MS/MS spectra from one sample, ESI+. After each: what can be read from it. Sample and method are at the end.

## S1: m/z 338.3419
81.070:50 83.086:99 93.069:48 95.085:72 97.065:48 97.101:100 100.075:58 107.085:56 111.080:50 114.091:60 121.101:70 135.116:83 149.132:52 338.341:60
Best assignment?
Main product ions: 135.116 C10H15+, 97.101 C7H13+, 83.086 C6H11+. Ion formula C22H44NO+; adduct and structure open. Likely class: Fatty Acyls. (p = 1.00). It comes off at 554 s.

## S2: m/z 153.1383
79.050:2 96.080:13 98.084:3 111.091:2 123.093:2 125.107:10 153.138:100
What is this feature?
Fragments: 125.107 C7H13N2+, 111.091 C6H11N2+, 96.080 C6H10N+. Ion formula C9H17N2+; adduct and structure open. Likely class: Azepanes. (p = 1.00). It comes off at 690 s.

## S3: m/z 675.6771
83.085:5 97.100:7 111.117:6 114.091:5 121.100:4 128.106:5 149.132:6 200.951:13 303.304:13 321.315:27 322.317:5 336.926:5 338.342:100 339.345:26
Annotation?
Fragments: 338.342 C22H44NO+, 321.315 C22H41O+, 303.304 C22H39+, 97.100 C7H13+. Ion formula C44H87N2O2+; adduct and structure open. Likely class: Fatty Acyls. (p = 0.99). It comes off at 555 s.

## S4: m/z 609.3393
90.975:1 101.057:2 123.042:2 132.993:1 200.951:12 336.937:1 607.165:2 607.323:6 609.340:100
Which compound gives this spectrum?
No annotation. It comes off at 512 s.

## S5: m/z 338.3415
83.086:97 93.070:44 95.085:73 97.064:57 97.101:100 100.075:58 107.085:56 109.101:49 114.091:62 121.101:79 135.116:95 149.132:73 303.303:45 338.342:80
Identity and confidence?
Fragments: 135.116 C10H15+, 97.101 C7H13+, 83.086 C6H11+. Ion formula C22H44NO+; adduct and structure open. Likely class: Fatty Acyls. (p = 1.00). It comes off at 553 s.

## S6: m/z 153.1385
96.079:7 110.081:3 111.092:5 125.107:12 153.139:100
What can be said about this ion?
Peaks explained: 125.107 C7H13N2+, 111.092 C6H11N2+. Ion formula C9H17N2+; adduct and structure open. Likely class: Azepanes. (p = 0.99). It comes off at 562 s.

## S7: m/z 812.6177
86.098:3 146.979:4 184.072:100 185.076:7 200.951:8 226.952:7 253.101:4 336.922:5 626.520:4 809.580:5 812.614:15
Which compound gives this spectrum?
Fragment formulas: 253.101 C20H13+, 184.072 C5H15NO4P+. [M+H]+ of PC 38:3, C46H86NO8P. (p = 1.00). It comes off at 534 s.

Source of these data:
Instrument: maXis
This injection: run type: blank; method: C18 reverse phase, ESI positive, maXis II
Data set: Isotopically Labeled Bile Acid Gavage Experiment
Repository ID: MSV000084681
